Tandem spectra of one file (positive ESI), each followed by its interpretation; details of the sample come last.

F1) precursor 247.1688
247.169=100 = C16H23O2+ precursor
187.149=59 = C14H19+ (C2H4O2 lost)
211.149=49 = C16H19+ (2 H2O lost)
119.086=49 = C9H11+
105.070=38 = C8H9+
147.117=33 = C11H15+
229.159=29 = C16H21O+ (H2O lost)
145.101=25 = C11H13+
185.133=24 = C14H17+ (C2H6O2 lost)
124.087=23
133.101=23 = C10H13+
169.101=22 = C13H13+ (C3H10O2 lost)
81.070=20 = C6H9+
224.125=18
Call: The ion is C16H23O2+. RT 5.0 min.

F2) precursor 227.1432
227.144=100 = C16H19O+ precursor
157.101=47 = C12H13+ (C4H6O lost)
209.133=37 = C16H17+ (H2O lost)
185.133=34 = C14H17+ (C2H2O lost)
171.117=33 = C13H15+ (C3H4O lost)
224.125=29
183.117=28 = C14H15+ (C2H4O lost)
145.101=26 = C11H13+ (C5H6O lost)
199.148=24 = C15H19+ (CO lost)
119.086=22 = C9H11+
143.086=20 = C11H11+ (C5H8O lost)
133.101=17 = C10H13+ (C6H6O lost)
131.086=16 = C10H11+ (C6H8O lost)
159.117=14 = C12H15+ (C4H4O lost)
Call: The ion is C16H19O+. RT 4.9 min.

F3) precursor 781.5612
355.264=100 = C24H35O2+
373.274=26 = C24H37O3+
356.267=12
213.164=7 = C16H21+
337.253=6 = C24H33O+
159.117=5 = C12H15+
199.148=5 = C15H19+
145.101=5 = C11H13+
319.242=5 = C24H31+
245.154=5 = C16H21O2+
227.179=4
107.086=4
241.195=3
147.117=3
Call: The ion is C48H77O8+. Likely class: Steroids and steroid derivatives. RT 4.9 min.
Candidates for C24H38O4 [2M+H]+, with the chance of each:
Apocholic acid, CC(CCC(=O)O)C1CCC2=C3CCC4CC(O)CCC4(C)C3CC(O)C21C, p=0.30
7alpha,12alpha-Dihydroxy-5beta-chol-3-en-24-oic Acid, CC(CCC(=O)O)C1CCC2C3C(O)CC4C=CCCC4(C)C3CC(O)C12C, p=0.04
none of these, p=0.66

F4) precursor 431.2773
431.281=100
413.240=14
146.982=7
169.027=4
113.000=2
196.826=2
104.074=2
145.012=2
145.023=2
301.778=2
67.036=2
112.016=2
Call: Not annotated. RT 5.5 min.

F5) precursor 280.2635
280.264=100 = C18H34NO+ precursor
95.086=23 = C7H11+
81.070=21 = C6H9+
67.055=20 = C5H7+
109.101=17 = C8H13+
56.050=13 = C3H6N+
69.070=12 = C5H9+
250.254=12 = C17H32N+ (CH2O lost)
93.070=11 = C7H9+
262.251=11
55.055=10 = C4H7+
83.086=9 = C6H11+
135.117=8 = C10H15+
79.054=8 = C6H7+
Call: The ion is C18H34NO+. RT 5.4 min.

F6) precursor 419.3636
105.070=100 = C8H9+
384.327=74 = C26H42NO+ (H2O + NH3 lost)
131.086=42 = C10H11+
117.070=36 = C9H9+
145.102=13 = C11H13+
120.089=12
401.354=11 = C26H45N2O+ (H2O lost)
119.086=10 = C9H11+
385.329=9
95.086=8 = C7H11+
355.302=8
143.086=6 = C11H11+
188.203=5
106.897=4
Call: Likely formula C26H46N2O2 ([M+H]+, ion C26H47N2O2+). RT 5.4 min.

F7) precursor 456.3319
85.029=100 = C4H5O2+
456.332=81 = C25H46NO6+ precursor
60.081=27 = C3H10N+
121.101=21 = C9H13+
277.217=16 = C18H29O2+
135.117=16 = C10H15+
144.103=9 = C7H14NO2+
81.070=9 = C6H9+
379.248=8 = C22H35O5+ (C3H11NO lost)
93.070=7 = C7H9+
95.086=7 = C7H11+
67.055=7 = C5H7+
149.133=7 = C11H17+
107.086=7 = C8H11+
Call: Level 3: CAR 18:2;O2 | C25H45NO6 | [M+H]+. RT 5.1 min.

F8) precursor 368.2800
85.029=100 = C4H5O2+
368.281=35 = C21H38NO4+ precursor
60.081=14 = C3H10N+
189.164=4 = C14H21+
81.070=4
107.085=4
207.173=3
364.828=3
138.005=3
70.897=3
Call: The ion is C21H38NO4+. Likely class: Fatty Acyls. RT 5.2 min.

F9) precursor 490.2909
104.107=100 = C5H14NO+
431.218=41 = C19H37NaO7P+ (C3H9N lost)
146.982=19 = C2H5NaO4P+
86.097=17 = C5H12N+
285.243=11 = C17H33O3+
490.292=6 = C22H46NNaO7P+ precursor
432.221=5
57.070=3
71.086=2
Call: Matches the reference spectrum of LPC 14:0: C22H46NO7P, ion [M+Na]+. Class: lysophosphatidylcholine. RT 5.5 min.

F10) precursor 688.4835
131.070=100 = C6H11O3+
59.050=79 = C3H7O+
117.091=12 = C6H13O2+
103.076=12 = C5H11O2+
175.133=4 = C9H19O3+
475.825=3
311.207=3
127.927=3
118.898=3
Call: Likely formula C33H66O13 ([M+NH4]+, ion C33H70NO13+). Likely class: Organooxygen compounds. RT 5.5 min.
Candidates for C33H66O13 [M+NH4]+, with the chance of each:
CC(O)COC(C)COC(C)COC(C)COC(C)COC(C)COC(C)COC(C)COC(C)COC(C)COC(C)C(=O)O (in silico), p=0.10
CC(O)COC(C)COC(C)COC(C)COC(C)COC(C)COC(C)COC(C)COC(C)COC(C)COCCC(=O)O, p=0.08
none of these, p=0.82

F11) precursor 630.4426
131.070=100 = C6H11O3+
59.050=86 = C3H7O+
103.075=11 = C5H11O2+
117.091=10 = C6H13O2+
86.097=3
189.112=2
175.132=2
167.086=2
70.066=2
57.034=2
Call: Likely formula C30H60O12 ([M+NH4]+, ion C30H64NO12+). RT 5.2 min.
Candidates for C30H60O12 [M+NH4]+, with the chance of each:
CC(O)COC(C)COC(C)COC(C)COC(C)COC(C)COC(C)COC(C)COC(C)COC(C)C(=O)O (in silico), p=0.11
CC(O)COC(C)COC(C)COC(C)COC(C)COC(C)COC(C)COC(C)COC(C)COCCC(=O)O, p=0.04
none of these, p=0.85

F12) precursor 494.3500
85.029=100 = C4H5O2+
123.044=46 = C7H7O2+
494.349=46 = C28H48NO6+ precursor
333.243=37 = C21H33O3+
60.081=17 = C3H10N+
95.086=4 = C7H11+
453.470=4
Call: [M+H]+ of CAR 21:4;O2, C28H47NO6 (rule-based lipid annotation). RT 5.1 min.

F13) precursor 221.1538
161.133=100 = C12H17+ (C2H4O2 lost)
221.154=69 = C14H21O2+ precursor
107.086=47 = C8H11+
203.143=42 = C14H19O+ (H2O lost)
111.081=41 = C7H11O+
121.065=37 = C8H9O+
175.149=37 = C13H19+ (CH2O2 lost)
119.086=31 = C9H11+
133.101=15 = C10H13+ (C4H8O2 lost)
153.091=15 = C9H13O2+ (C5H8 lost)
81.070=14 = C6H9+
185.132=13 = C14H17+ (2 H2O lost)
121.102=12 = C9H13+
156.970=12
Call: The ion is C14H21O2+. RT 5.1 min.

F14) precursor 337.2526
209.133=100 = C16H17+
337.253=63 = C24H33O+ precursor
319.242=53 = C24H31+ (H2O lost)
227.143=50 = C16H19O+
183.117=9 = C14H15+
210.136=9
223.148=7 = C17H19+
293.228=7 = C22H29+ (C2H4O lost)
85.065=7 = C5H9O+
211.148=7 = C16H19+
199.149=6 = C15H19+
157.101=5 = C12H13+
171.117=5 = C13H15+
237.164=5 = C18H21+
Call: Tentative composition C24H33O+. RT 5.1 min.

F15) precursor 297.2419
95.086=100 = C7H11+
81.070=95 = C6H9+
109.101=68 = C8H13+
279.232=65 = C18H31O2+ (H2O lost)
67.055=59 = C5H7+
297.242=41 = C18H33O3+ precursor
93.070=30 = C7H9+
123.117=29 = C9H15+
83.086=26 = C6H11+
107.086=25 = C8H11+
69.070=25 = C5H9+
261.223=24
135.117=24 = C10H15+
121.101=24 = C9H13+
Call: The ion is C18H33O3+. RT 5.2 min.

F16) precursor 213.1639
213.164=100 = C16H21+ precursor
157.101=20 = C12H13+ (C4H8 lost)
171.117=16 = C13H15+ (C3H6 lost)
119.086=11 = C9H11+ (C7H10 lost)
105.070=10 = C8H9+
143.086=9 = C11H11+ (C5H10 lost)
145.101=8 = C11H13+ (C5H8 lost)
95.086=7 = C7H11+
93.070=6 = C7H9+
133.101=6 = C10H13+ (C6H8 lost)
131.086=6 = C10H11+ (C6H10 lost)
107.086=5 = C8H11+
185.133=5 = C14H17+ (C2H4 lost)
159.117=3 = C12H15+ (C4H6 lost)
Call: The ion is C16H21+. RT 4.9 min.

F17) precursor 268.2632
268.264=100 = C17H34NO+ precursor
238.253=14 = C16H32N+ (CH2O lost)
250.253=12 = C17H32N+ (H2O lost)
81.070=12 = C6H9+
56.050=11 = C3H6N+
55.055=6 = C4H7+
67.055=5 = C5H7+
69.070=5 = C5H9+
95.086=5 = C7H11+
83.086=5 = C6H11+
97.101=4 = C7H13+
57.070=4 = C4H9+
121.101=3 = C9H13+
79.055=3 = C6H7+
Call: The ion is C17H34NO+. RT 5.5 min.

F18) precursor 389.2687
353.248=100 = C24H33O2+ (2 H2O lost)
335.237=55 = C24H31O+ (3 H2O lost)
157.102=45 = C12H13+
371.259=44 = C24H35O3+ (H2O lost)
81.070=36 = C6H9+
159.117=35 = C12H15+
95.086=33 = C7H11+
147.117=24 = C11H15+
135.117=24 = C10H15+
107.086=24 = C8H11+
93.070=22 = C7H9+
133.101=22 = C10H13+
105.070=22 = C8H9+
145.101=22 = C11H13+
Call: The ion is C24H37O4+. Likely class: Steroids and steroid derivatives. RT 4.8 min.
Candidates, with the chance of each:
CC(CCC(=O)O)C1CCC2C3C(=O)C(O)C4CC(O)CCC4(C)C3CCC12C as [M+H-H2O]+, p=0.30
9(11),(5beta)-Cholenic acid-3alpha-ol-12-one, CC(CCC(=O)O)C1CCC2C3CCC4CC(O)CCC4(C)C3=CC(=O)C12C as [M+H]+, p=0.07
3beta-Hydroxy-11-oxo-5beta-chol-8-en-24-oic Acid, CC(CCC(=O)O)C1CCC2C3=C(C(=O)CC21C)C1(C)CCC(O)CC1CC3 as [M+H]+, p=0.05
3,6-Diketocholanic acid, CC(CCC(=O)O)C1CCC2C3CC(=O)C4CC(=O)CCC4(C)C3CCC12C as [M+H]+, p=0.04
none of these, p=0.54

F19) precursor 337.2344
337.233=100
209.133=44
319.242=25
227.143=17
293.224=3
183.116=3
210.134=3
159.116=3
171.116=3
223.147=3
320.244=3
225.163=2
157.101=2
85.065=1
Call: Not annotated. RT 5.2 min.

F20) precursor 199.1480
199.148=100 = C15H19+ precursor
157.101=30 = C12H13+ (C3H6 lost)
143.086=15 = C11H11+ (C4H8 lost)
171.117=11 = C13H15+ (C2H4 lost)
74.097=7
119.086=5 = C9H11+ (C6H8 lost)
105.070=4 = C8H9+ (C7H10 lost)
184.125=4 = C14H16+•
145.101=4 = C11H13+ (C4H6 lost)
131.086=3 = C10H11+ (C5H8 lost)
129.070=3 = C10H9+ (C5H10 lost)
142.078=2
170.109=2
156.094=2
Call: The ion is C15H19+. RT 4.9 min.

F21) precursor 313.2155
313.216=100 = C21H29O2+ precursor
133.101=85 = C10H13+
119.086=59 = C9H11+
171.117=47 = C13H15+
157.101=28 = C12H13+
185.133=21 = C14H17+
159.117=14 = C12H15+
145.101=13 = C11H13+
199.149=11 = C15H19+
277.195=10 = C21H25+ (2 H2O lost)
173.133=9 = C13H17+
183.117=8 = C14H15+
95.086=7 = C7H11+
143.086=7 = C11H11+
Call: Tentative composition C21H29O2+. RT 4.9 min.

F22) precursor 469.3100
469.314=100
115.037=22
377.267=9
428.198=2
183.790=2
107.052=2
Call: Not annotated. RT 5.0 min.

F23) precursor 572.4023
131.070=100 = C6H11O3+
59.050=91 = C3H7O+
103.076=16 = C5H11O2+
117.091=7 = C6H13O2+
189.113=3
86.096=3
132.074=2
Call: Likely formula C27H54O11 ([M+NH4]+, ion C27H58NO11+). RT 5.0 min.
Candidates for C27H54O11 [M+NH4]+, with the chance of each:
CC(O)COC(C)COC(C)COC(C)COC(C)COC(C)COC(C)COC(C)COC(C)C(=O)O (in silico), p=0.10
CC(O)COC(C)COC(C)COC(C)C(=O)OC(C)COC(C)COC(C)COC(C)COC(C)CO, p=0.08
CC(O)COC(C)COC(C)COC(C)COC(C)COC(C)COC(C)COC(C)COCCC(=O)O, p=0.07
none of these, p=0.75

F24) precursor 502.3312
166.086=100 = C9H12NO2+
120.081=78 = C8H10N+
337.253=63 = C24H33O+
209.133=30 = C16H17+
319.242=25 = C24H31+
502.336=12 = C33H44NO3+ precursor
227.142=11
225.164=9 = C17H21+
248.129=9 = C14H18NO3+
173.132=9
394.711=8
321.257=7
148.004=7
145.101=7 = C11H13+
Call: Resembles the [M+H-2H2O]+ spectrum of Phe-DCA (CC(CCC(=O)NC(Cc1ccccc1)C(=O)O)C1CCC2C3CCC4CC(O)CCC4(C)C3CC(O)C12C, m/z 504.3472); the precursor differs by -H2. That gives C33H44NO3+. The scaffold is a hypothesis. RT 5.2 min.

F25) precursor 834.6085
355.264=100 = C24H35O2+
373.275=48 = C24H37O3+
356.268=11
426.322=7 = C24H44NO5+
86.096=7
337.253=6 = C24H33O+
374.278=6
213.164=5 = C16H21+
70.065=5
245.154=4 = C16H21O2+
84.081=4
319.242=4
120.081=3
409.183=3
Call: The ion is C48H84NO10+. RT 4.9 min.

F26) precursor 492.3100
184.074=100 = C5H15NO4P+
104.107=86 = C5H14NO+
86.097=17 = C5H12N+
492.310=6 = C24H47NO7P+ precursor
125.000=6 = C2H6O4P+
246.869=5
141.180=5
81.070=5 = C6H9+
339.884=4
313.247=4
57.981=4
Call: lysophosphatidylcholine; LPC 16:2; C24H46NO7P; [M+H]+. RT 5.4 min.

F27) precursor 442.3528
85.029=100 = C4H5O2+
442.353=54 = C25H48NO5+ precursor
60.081=17 = C3H10N+
69.070=6 = C5H9+
83.086=6 = C6H11+
97.101=5 = C7H13+
81.070=4
144.102=4
95.085=3
109.101=3
55.055=3
111.117=2
Call: acylcarnitine; CAR 18:1;O; C25H47NO5; [M+H]+. Only the carbons, unsaturation and extra oxygens of the chain are known. RT 5.2 min.

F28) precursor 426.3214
355.264=100 = C24H35O2+ (H9NO3 lost)
373.274=23 = C24H37O3+ (2 H2O + NH3 lost)
356.267=15
213.164=7 = C16H21+
337.253=7 = C24H33O+ (H11NO4 lost)
245.154=6
159.117=5 = C12H15+
145.101=5 = C11H13+
199.148=5 = C15H19+
319.242=5
147.117=5 = C11H15+
227.179=4 = C17H23+
107.085=4 = C8H11+
227.144=4 = C16H19O+
Call: Putatively cholic acid (C24H40O5, [M+NH4]+): CC(CCC(=O)O)C1CCC2C3C(O)CC4CC(O)CCC4(C)C3CC(O)C12C. Compound class: Lipids and lipid-like molecules / Steroids and steroid derivatives. RT 4.8 min.

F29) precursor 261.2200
261.221=100 = C18H29O+ precursor
121.101=38 = C9H13+
135.117=24 = C10H15+
95.086=22 = C7H11+
243.211=22 = C18H27+ (H2O lost)
67.055=22 = C5H7+
81.070=22 = C6H9+
133.101=22 = C10H13+
161.133=20 = C12H17+
93.070=19 = C7H9+
107.086=19 = C8H11+
119.086=18 = C9H11+
79.055=15 = C6H7+
147.117=14 = C11H15+
Call: The ion is C18H29O+. Likely class: Fatty Acyls. RT 5.2 min.

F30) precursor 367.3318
367.333=100 = C22H43N2O2+ precursor
350.306=87 = C22H40NO2+ (NH3 lost)
72.081=56 = C4H10N+
293.211=25
338.824=9
67.055=8 = C5H7+
93.070=8 = C7H9+
208.906=7
102.984=7
269.065=7
99.080=6 = C6H11O+
Call: The ion is C22H43N2O2+. RT 5.6 min.

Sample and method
Organism: Mus musculus
Instrument: Q Exactive
Run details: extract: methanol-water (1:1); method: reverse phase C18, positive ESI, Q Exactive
Data set: ABX 3D Mouse Plates 1-16
